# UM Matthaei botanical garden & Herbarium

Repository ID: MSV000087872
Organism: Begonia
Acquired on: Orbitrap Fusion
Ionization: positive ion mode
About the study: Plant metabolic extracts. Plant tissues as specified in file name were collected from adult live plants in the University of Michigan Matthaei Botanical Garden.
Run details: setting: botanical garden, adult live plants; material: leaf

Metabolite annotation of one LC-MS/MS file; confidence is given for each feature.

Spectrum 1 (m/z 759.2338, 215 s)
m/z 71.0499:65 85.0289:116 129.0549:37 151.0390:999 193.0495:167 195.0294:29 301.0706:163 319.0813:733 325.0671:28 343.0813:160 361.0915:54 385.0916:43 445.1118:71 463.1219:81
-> Likely formula C33H42O20 ([M+H]+, ion C33H43O20+). Estimated probability 0.96.
Peak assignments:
  445.1118 = C22H21O10+
  385.0916 = C20H17O8+
  361.0915 = C18H17O8+
  343.0813 = C18H15O7+
  319.0813 = C16H15O7+
  301.0706 = C16H13O6+
  193.0495 = C10H9O4+
  151.0390 = C8H7O3+
  85.0289 = C4H5O2+
  71.0499 = C4H7O+

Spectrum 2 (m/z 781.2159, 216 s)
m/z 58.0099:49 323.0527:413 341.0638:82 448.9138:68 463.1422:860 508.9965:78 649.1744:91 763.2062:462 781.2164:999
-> Likely formula C33H42O20 ([M+Na]+, ion C33H42NaO20+). Estimated probability 0.97.
Peak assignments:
  781.2164 = C33H42NaO20+ precursor
  763.2062 = C33H40NaO19+ loss of H2O
  649.1744 = C28H34NaO16+
  463.1422 = C17H28NaO13+
  341.0638 = C16H14NaO7+
  323.0527 = C16H12NaO6+

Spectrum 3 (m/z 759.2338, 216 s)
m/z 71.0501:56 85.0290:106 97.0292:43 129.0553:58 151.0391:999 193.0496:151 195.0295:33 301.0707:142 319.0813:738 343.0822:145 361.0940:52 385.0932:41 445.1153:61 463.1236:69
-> Likely formula C33H42O20 ([M+H]+, ion C33H43O20+). Estimated probability 0.96.
Peak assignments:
  463.1236 = C22H23O11+
  445.1153 = C22H21O10+
  385.0932 = C20H17O8+
  361.0940 = C18H17O8+
  343.0822 = C18H15O7+
  319.0813 = C16H15O7+
  301.0707 = C16H13O6+
  193.0496 = C10H9O4+
  151.0391 = C8H7O3+
  129.0553 = C6H9O3+
  97.0292 = C5H5O2+
  85.0290 = C4H5O2+
  71.0501 = C4H7O+

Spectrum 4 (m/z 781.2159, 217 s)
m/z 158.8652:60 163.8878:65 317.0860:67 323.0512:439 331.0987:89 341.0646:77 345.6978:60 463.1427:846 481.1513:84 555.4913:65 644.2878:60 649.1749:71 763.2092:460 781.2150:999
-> Likely formula C33H42O20 ([M+Na]+, ion C33H42NaO20+). Estimated probability 0.97.
Peak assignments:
  781.2150 = C33H42NaO20+ precursor
  763.2092 = C33H40NaO19+ loss of H2O
  649.1749 = C28H34NaO16+
  481.1513 = C26H25O9+
  463.1427 = C17H28NaO13+
  341.0646 = C16H14NaO7+
  331.0987 = C21H15O4+

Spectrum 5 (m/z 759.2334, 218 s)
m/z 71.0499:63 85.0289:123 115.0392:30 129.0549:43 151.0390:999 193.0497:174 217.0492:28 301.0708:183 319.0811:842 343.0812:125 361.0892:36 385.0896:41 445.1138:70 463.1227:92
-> Likely formula C33H42O20 ([M+H]+, ion C33H43O20+). Estimated probability 0.96.
Peak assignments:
  463.1227 = C22H23O11+
  445.1138 = C22H21O10+
  343.0812 = C18H15O7+
  319.0811 = C16H15O7+
  301.0708 = C16H13O6+
  193.0497 = C10H9O4+
  151.0390 = C8H7O3+
  129.0549 = C6H9O3+
  85.0289 = C4H5O2+
  71.0499 = C4H7O+

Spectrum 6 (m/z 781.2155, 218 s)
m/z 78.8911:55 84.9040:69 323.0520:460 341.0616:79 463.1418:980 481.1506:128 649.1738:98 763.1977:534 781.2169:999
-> Likely formula C33H42O20 ([M+Na]+, ion C33H42NaO20+). Estimated probability 0.98.
Peak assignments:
  781.2169 = C33H42NaO20+ precursor
  649.1738 = C28H34NaO16+
  463.1418 = C17H28NaO13+
  323.0520 = C16H12NaO6+

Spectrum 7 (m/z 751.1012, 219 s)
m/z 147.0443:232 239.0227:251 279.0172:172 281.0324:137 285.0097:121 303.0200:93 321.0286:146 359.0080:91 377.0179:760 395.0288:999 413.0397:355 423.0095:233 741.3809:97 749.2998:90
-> Unknown.

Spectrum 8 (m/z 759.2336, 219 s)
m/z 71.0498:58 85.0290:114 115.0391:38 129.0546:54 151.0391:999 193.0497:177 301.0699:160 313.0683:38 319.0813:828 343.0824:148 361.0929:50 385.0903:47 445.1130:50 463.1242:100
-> Likely formula C33H42O20 ([M+H]+, ion C33H43O20+). Estimated probability 0.96.
Peak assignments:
  463.1242 = C22H23O11+
  445.1130 = C22H21O10+
  361.0929 = C18H17O8+
  343.0824 = C18H15O7+
  319.0813 = C16H15O7+
  301.0699 = C16H13O6+
  193.0497 = C10H9O4+
  151.0391 = C8H7O3+
  129.0546 = C6H9O3+
  85.0290 = C4H5O2+
  71.0498 = C4H7O+

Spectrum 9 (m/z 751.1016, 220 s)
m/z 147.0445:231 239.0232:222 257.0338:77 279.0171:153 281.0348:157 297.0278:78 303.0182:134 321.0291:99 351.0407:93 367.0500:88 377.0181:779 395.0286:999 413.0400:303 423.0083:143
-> No annotation.

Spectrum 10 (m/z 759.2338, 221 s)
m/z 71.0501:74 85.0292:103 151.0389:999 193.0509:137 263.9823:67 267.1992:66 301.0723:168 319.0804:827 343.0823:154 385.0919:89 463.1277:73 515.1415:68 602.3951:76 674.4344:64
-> Likely formula C33H42O20 ([M+H]+, ion C33H43O20+). Estimated probability 0.95.
Peak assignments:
  515.1415 = C22H27O14+
  385.0919 = C20H17O8+
  343.0823 = C18H15O7+
  319.0804 = C16H15O7+
  301.0723 = C16H13O6+
  193.0509 = C10H9O4+
  151.0389 = C8H7O3+
  85.0292 = C4H5O2+
  71.0501 = C4H7O+

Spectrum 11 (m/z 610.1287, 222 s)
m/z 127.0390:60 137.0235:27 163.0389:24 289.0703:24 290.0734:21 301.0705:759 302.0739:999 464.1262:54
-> No annotation.

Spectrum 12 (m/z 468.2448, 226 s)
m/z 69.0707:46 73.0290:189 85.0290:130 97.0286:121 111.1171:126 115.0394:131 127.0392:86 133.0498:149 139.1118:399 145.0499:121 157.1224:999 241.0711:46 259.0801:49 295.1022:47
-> Likely formula C20H34O11 ([M+NH4]+, ion C20H38NO11+). Estimated probability 0.97.
Peak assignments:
  295.1022 = C11H19O9+
  241.0711 = C11H13O6+
  157.1224 = C9H17O2+
  145.0499 = C6H9O4+
  139.1118 = C9H15O+
  133.0498 = C5H9O4+
  127.0392 = C6H7O3+
  115.0394 = C5H7O3+
  111.1171 = C8H15+
  97.0286 = C5H5O2+
  85.0290 = C4H5O2+
  73.0290 = C3H5O2+
  69.0707 = C5H9+

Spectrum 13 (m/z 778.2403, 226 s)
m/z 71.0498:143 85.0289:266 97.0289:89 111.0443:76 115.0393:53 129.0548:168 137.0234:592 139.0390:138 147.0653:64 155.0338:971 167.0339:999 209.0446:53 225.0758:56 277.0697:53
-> Likely formula C32H40O21 ([M+NH4]+, ion C32H44NO21+). Estimated probability 0.98.
Peak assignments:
  225.0758 = C11H13O5+
  209.0446 = C10H9O5+
  167.0339 = C8H7O4+
  155.0338 = C7H7O4+
  147.0653 = C6H11O4+
  139.0390 = C7H7O3+
  137.0234 = C7H5O3+
  129.0548 = C6H9O3+
  115.0393 = C5H7O3+
  111.0443 = C6H7O2+
  97.0289 = C5H5O2+
  85.0289 = C4H5O2+
  71.0498 = C4H7O+

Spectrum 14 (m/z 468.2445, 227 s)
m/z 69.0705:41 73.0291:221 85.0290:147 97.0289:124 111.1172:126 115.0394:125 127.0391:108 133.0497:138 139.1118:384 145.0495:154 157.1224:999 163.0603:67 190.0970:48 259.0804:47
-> Likely formula C20H34O11 ([M+NH4]+, ion C20H38NO11+). Estimated probability 0.98.
Peak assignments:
  163.0603 = C6H11O5+
  157.1224 = C9H17O2+
  145.0495 = C6H9O4+
  139.1118 = C9H15O+
  133.0497 = C5H9O4+
  127.0391 = C6H7O3+
  115.0394 = C5H7O3+
  111.1172 = C8H15+
  97.0289 = C5H5O2+
  85.0290 = C4H5O2+
  73.0291 = C3H5O2+
  69.0705 = C5H9+

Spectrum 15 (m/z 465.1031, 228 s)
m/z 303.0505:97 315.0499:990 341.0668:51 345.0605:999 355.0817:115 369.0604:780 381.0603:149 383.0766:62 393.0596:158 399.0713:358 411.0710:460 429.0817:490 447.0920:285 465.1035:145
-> Composition C21H21O12+; not identified further. Estimated probability 1.00.
Peak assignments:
  465.1035 = C21H21O12+ precursor
  447.0920 = C21H19O11+ loss of H2O
  429.0817 = C21H17O10+ loss of 2 H2O
  411.0710 = C21H15O9+ loss of 3 H2O
  399.0713 = C20H15O9+ loss of CH6O3
  393.0596 = C21H13O8+ loss of H8O4
  383.0766 = C20H15O8+ loss of CH6O4
  381.0603 = C20H13O8+ loss of CH8O4
  369.0604 = C19H13O8+ loss of C2H8O4
  355.0817 = C19H15O7+
  345.0605 = C17H13O8+
  341.0668 = C18H13O7+
  315.0499 = C16H11O7+
  303.0505 = C15H11O7+

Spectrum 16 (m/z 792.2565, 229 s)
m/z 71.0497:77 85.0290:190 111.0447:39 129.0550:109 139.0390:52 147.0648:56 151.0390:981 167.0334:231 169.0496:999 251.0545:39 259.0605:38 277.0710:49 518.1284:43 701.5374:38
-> Likely formula C33H42O21 ([M+NH4]+, ion C33H46NO21+). Estimated probability 0.96.
Peak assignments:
  277.0710 = C14H13O6+
  169.0496 = C8H9O4+
  167.0334 = C8H7O4+
  151.0390 = C8H7O3+
  147.0648 = C6H11O4+
  139.0390 = C7H7O3+
  129.0550 = C6H9O3+
  85.0290 = C4H5O2+
  71.0497 = C4H7O+

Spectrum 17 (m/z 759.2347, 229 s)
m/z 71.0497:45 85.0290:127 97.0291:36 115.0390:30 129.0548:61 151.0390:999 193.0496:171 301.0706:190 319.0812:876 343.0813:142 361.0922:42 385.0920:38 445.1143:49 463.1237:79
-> Likely formula C33H42O20 ([M+H]+, ion C33H43O20+). Estimated probability 0.96.
Peak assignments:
  463.1237 = C22H23O11+
  445.1143 = C22H21O10+
  361.0922 = C18H17O8+
  343.0813 = C18H15O7+
  319.0812 = C16H15O7+
  301.0706 = C16H13O6+
  193.0496 = C10H9O4+
  151.0390 = C8H7O3+
  129.0548 = C6H9O3+
  85.0290 = C4H5O2+
  71.0497 = C4H7O+

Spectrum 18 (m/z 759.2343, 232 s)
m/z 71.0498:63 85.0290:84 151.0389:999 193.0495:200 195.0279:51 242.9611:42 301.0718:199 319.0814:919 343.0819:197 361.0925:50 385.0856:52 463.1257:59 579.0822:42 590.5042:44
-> Likely formula C33H42O20 ([M+H]+, ion C33H43O20+). Estimated probability 0.96.
Peak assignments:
  579.0822 = C21H23O19+
  463.1257 = C22H23O11+
  361.0925 = C18H17O8+
  343.0819 = C18H15O7+
  319.0814 = C16H15O7+
  301.0718 = C16H13O6+
  193.0495 = C10H9O4+
  151.0389 = C8H7O3+
  85.0290 = C4H5O2+
  71.0498 = C4H7O+

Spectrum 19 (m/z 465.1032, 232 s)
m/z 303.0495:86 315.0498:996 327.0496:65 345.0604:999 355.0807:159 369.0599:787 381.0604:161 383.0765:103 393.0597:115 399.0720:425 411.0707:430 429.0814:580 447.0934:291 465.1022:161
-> Composition C21H21O12+; not identified further. Estimated probability 1.00.
Peak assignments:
  465.1022 = C21H21O12+ precursor
  447.0934 = C21H19O11+ loss of H2O
  429.0814 = C21H17O10+ loss of 2 H2O
  411.0707 = C21H15O9+ loss of 3 H2O
  399.0720 = C20H15O9+ loss of CH6O3
  393.0597 = C21H13O8+ loss of H8O4
  383.0765 = C20H15O8+ loss of CH6O4
  381.0604 = C20H13O8+ loss of CH8O4
  369.0599 = C19H13O8+ loss of C2H8O4
  355.0807 = C19H15O7+
  345.0604 = C17H13O8+
  327.0496 = C17H11O7+
  315.0498 = C16H11O7+
  303.0495 = C15H11O7+

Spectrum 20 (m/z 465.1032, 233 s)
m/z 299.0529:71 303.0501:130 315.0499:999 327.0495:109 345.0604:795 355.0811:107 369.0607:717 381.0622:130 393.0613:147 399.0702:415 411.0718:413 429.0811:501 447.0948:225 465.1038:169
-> Composition C21H21O12+; not identified further. Estimated probability 1.00.
Peak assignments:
  465.1038 = C21H21O12+ precursor
  447.0948 = C21H19O11+ loss of H2O
  429.0811 = C21H17O10+ loss of 2 H2O
  411.0718 = C21H15O9+ loss of 3 H2O
  399.0702 = C20H15O9+ loss of CH6O3
  393.0613 = C21H13O8+ loss of H8O4
  381.0622 = C20H13O8+ loss of CH8O4
  369.0607 = C19H13O8+ loss of C2H8O4
  355.0811 = C19H15O7+
  345.0604 = C17H13O8+
  327.0495 = C17H11O7+
  315.0499 = C16H11O7+
  303.0501 = C15H11O7+

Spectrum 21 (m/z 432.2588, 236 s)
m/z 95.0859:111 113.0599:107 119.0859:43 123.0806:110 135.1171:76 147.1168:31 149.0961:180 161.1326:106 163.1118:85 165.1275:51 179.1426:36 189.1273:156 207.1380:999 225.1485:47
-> Likely formula C21H34O8 ([M+NH4]+, ion C21H38NO8+). Estimated probability 0.95.
Peak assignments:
  225.1485 = C13H21O3+
  207.1380 = C13H19O2+
  189.1273 = C13H17O+
  165.1275 = C11H17O+
  163.1118 = C11H15O+
  161.1326 = C12H17+
  149.0961 = C10H13O+
  135.1171 = C10H15+
  123.0806 = C8H11O+
  119.0859 = C9H11+
  113.0599 = C6H9O2+
  95.0859 = C7H11+

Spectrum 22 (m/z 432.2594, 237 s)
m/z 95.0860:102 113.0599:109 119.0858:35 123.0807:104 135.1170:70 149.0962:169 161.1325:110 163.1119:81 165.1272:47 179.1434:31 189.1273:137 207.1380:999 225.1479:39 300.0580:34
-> Likely formula C21H34O8 ([M+NH4]+, ion C21H38NO8+). Estimated probability 0.95.
Peak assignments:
  207.1380 = C13H19O2+
  189.1273 = C13H17O+
  165.1272 = C11H17O+
  163.1119 = C11H15O+
  161.1325 = C12H17+
  149.0962 = C10H13O+
  135.1170 = C10H15+
  123.0807 = C8H11O+
  113.0599 = C6H9O2+
  95.0860 = C7H11+

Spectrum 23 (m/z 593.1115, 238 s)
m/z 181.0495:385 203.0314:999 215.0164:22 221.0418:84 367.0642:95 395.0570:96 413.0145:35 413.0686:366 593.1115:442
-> Likely formula C24H26O16 ([M+Na]+, ion C24H26NaO16+). Estimated probability 0.98.
Peak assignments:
  593.1115 = C24H26NaO16+ precursor
  413.0686 = C15H18NaO12+
  367.0642 = C14H16NaO10+
  221.0418 = C9H10NaO5+
  203.0314 = C9H8NaO4+
  181.0495 = C9H9O4+
Possible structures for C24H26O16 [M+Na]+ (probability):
  COc1cc(C(=O)OC(C(=O)O)C(O)C(O)C(OC(=O)c2cc(OC)c(O)c(OC)c2)C(=O)O)cc(OC)c1O (in silico) 0.16
  something else 0.84

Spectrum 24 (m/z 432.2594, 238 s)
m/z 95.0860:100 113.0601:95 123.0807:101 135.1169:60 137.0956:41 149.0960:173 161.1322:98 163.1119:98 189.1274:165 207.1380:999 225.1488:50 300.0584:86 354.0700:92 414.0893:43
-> Likely formula C21H34O8 ([M+NH4]+, ion C21H38NO8+). Estimated probability 0.93.
Peak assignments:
  225.1488 = C13H21O3+
  207.1380 = C13H19O2+
  189.1274 = C13H17O+
  163.1119 = C11H15O+
  161.1322 = C12H17+
  149.0960 = C10H13O+
  137.0956 = C9H13O+
  135.1169 = C10H15+
  123.0807 = C8H11O+
  113.0601 = C6H9O2+
  95.0860 = C7H11+

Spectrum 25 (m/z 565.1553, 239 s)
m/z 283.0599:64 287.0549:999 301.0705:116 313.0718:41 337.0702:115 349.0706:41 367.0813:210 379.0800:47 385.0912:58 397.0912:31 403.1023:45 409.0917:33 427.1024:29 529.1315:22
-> Likely formula C26H28O14 ([M+H]+, ion C26H29O14+). Class: Flavonoids. Estimated probability 0.96.
Peak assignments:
  403.1023 = C20H19O9+
  385.0912 = C20H17O8+
  367.0813 = C20H15O7+
  337.0702 = C19H13O6+
  313.0718 = C17H13O6+
  301.0705 = C16H13O6+
  287.0549 = C15H11O6+
  283.0599 = C16H11O5+

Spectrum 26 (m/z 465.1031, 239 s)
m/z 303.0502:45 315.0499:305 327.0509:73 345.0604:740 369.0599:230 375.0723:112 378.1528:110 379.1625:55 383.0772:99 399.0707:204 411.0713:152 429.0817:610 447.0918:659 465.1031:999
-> Composition C21H21O12+; not identified further. Class: Flavonoids. Estimated probability 1.00.
Peak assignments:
  465.1031 = C21H21O12+ precursor
  447.0918 = C21H19O11+ loss of H2O
  429.0817 = C21H17O10+ loss of 2 H2O
  411.0713 = C21H15O9+ loss of 3 H2O
  399.0707 = C20H15O9+ loss of CH6O3
  383.0772 = C20H15O8+ loss of CH6O4
  375.0723 = C18H15O9+ loss of C3H6O3
  369.0599 = C19H13O8+ loss of C2H8O4
  345.0604 = C17H13O8+
  327.0509 = C17H11O7+
  315.0499 = C16H11O7+
  303.0502 = C15H11O7+

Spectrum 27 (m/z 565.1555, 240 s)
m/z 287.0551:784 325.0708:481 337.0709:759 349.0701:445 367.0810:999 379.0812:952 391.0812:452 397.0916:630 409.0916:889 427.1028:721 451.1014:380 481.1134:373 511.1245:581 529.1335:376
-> [M+H]+ of C26H28O14: Isoschaftoside, O=c1cc(-c2ccc(O)cc2)oc2c(C3OC(CO)C(O)C(O)C3O)c(O)c(C3OCC(O)C(O)C3O)c(O)c12, or an isomer much like it. Class: Flavonoids. Estimated probability 0.94.
Peak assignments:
  529.1335 = C26H25O12+ loss of 2 H2O
  511.1245 = C26H23O11+ loss of 3 H2O
  481.1134 = C25H21O10+ loss of CH8O4
  451.1014 = C24H19O9+
  427.1028 = C22H19O9+
  397.0916 = C21H17O8+
  367.0810 = C20H15O7+
  337.0709 = C19H13O6+
  325.0708 = C18H13O6+
  287.0551 = C15H11O6+
Possible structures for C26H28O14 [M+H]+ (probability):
  Isoschaftoside, O=c1cc(-c2ccc(O)cc2)oc2c(C3OC(CO)C(O)C(O)C3O)c(O)c(C3OCC(O)C(O)C3O)c(O)c12 0.31
  Schaftoside, O=c1cc(-c2ccc(O)cc2)oc2c(C3OCC(O)C(O)C3O)c(O)c(C3OC(CO)C(O)C(O)C3O)c(O)c12 0.27
  Apigenin 6-C-glucoside 8-C-arabinoside, O=c1cc(-c2ccc(O)cc2)oc2c(C3OC(CO)C(O)C3O)c(O)c(C3OC(CO)C(O)C(O)C3O)c(O)c12 0.04
  O=c1c(C2OCC(O)C(O)C2O)c(-c2ccc(O)cc2)oc2cc(O)c(C3OC(CO)C(O)C(O)C3O)c(O)c12 0.03
  something else 0.35

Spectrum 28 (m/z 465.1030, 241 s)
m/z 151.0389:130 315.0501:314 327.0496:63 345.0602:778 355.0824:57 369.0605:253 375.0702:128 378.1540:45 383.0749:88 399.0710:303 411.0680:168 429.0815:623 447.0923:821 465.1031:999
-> Composition C21H21O12+; not identified further. Class: Flavonoids. Estimated probability 1.00.
Peak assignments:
  465.1031 = C21H21O12+ precursor
  447.0923 = C21H19O11+ loss of H2O
  429.0815 = C21H17O10+ loss of 2 H2O
  399.0710 = C20H15O9+ loss of CH6O3
  375.0702 = C18H15O9+ loss of C3H6O3
  369.0605 = C19H13O8+ loss of C2H8O4
  355.0824 = C19H15O7+
  345.0602 = C17H13O8+
  327.0496 = C17H11O7+
  315.0501 = C16H11O7+
  151.0389 = C8H7O3+

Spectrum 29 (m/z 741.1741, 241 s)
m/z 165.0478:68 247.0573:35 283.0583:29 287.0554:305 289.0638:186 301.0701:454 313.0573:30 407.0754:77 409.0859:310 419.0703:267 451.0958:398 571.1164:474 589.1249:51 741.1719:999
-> No annotation.

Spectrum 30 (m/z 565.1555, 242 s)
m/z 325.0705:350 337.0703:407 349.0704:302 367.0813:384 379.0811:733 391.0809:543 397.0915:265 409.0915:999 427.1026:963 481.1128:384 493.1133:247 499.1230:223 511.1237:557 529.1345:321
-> C26H28O14, seen as [M+H]+. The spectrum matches Isoschaftoside, c12oc(-c3ccc(O)cc3)cc(=O)c1c(O)c(C1OCC(O)C(O)C1O)c(O)c2C1OC(CO)C(O)C(O)C1O (MSI level 2). Ambiguous: Schaftoside (O=c1cc(-c2ccc(O)cc2)oc2c(C3OCC(O)C(O)C3O)c(O)c(C3OC(CO)C(O)C(O)C3O)c(O)c12) fits too. Belongs to Flavonoids.
Peak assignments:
  529.1345 = C26H25O12+ loss of 2 H2O
  511.1237 = C26H23O11+ loss of 3 H2O
  499.1230 = C25H23O11+ loss of CH6O3
  493.1133 = C26H21O10+ loss of H8O4
  481.1128 = C25H21O10+ loss of CH8O4
  427.1026 = C22H19O9+
  397.0915 = C21H17O8+
  367.0813 = C20H15O7+
  337.0703 = C19H13O6+
  325.0705 = C18H13O6+

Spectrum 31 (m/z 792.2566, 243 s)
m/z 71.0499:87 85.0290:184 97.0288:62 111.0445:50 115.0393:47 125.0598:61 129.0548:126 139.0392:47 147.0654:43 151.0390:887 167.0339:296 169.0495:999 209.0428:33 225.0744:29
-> Likely formula C33H42O21 ([M+NH4]+, ion C33H46NO21+). Estimated probability 0.97.
Peak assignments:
  169.0495 = C8H9O4+
  167.0339 = C8H7O4+
  151.0390 = C8H7O3+
  147.0654 = C6H11O4+
  139.0392 = C7H7O3+
  129.0548 = C6H9O3+
  125.0598 = C7H9O2+
  115.0393 = C5H7O3+
  111.0445 = C6H7O2+
  97.0288 = C5H5O2+
  85.0290 = C4H5O2+
  71.0499 = C4H7O+

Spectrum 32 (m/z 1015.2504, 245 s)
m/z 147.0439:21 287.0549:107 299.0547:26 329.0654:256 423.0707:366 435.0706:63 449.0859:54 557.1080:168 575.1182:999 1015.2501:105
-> Unknown.

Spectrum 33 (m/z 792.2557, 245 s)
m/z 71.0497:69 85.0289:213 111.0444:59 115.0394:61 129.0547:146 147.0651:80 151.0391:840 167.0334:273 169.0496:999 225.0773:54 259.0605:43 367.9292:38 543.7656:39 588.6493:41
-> Likely formula C33H42O21 ([M+NH4]+, ion C33H46NO21+). Estimated probability 0.96.
Peak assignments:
  259.0605 = C14H11O5+
  225.0773 = C11H13O5+
  169.0496 = C8H9O4+
  167.0334 = C8H7O4+
  151.0391 = C8H7O3+
  147.0651 = C6H11O4+
  129.0547 = C6H9O3+
  115.0394 = C5H7O3+
  111.0444 = C6H7O2+
  85.0289 = C4H5O2+
  71.0497 = C4H7O+
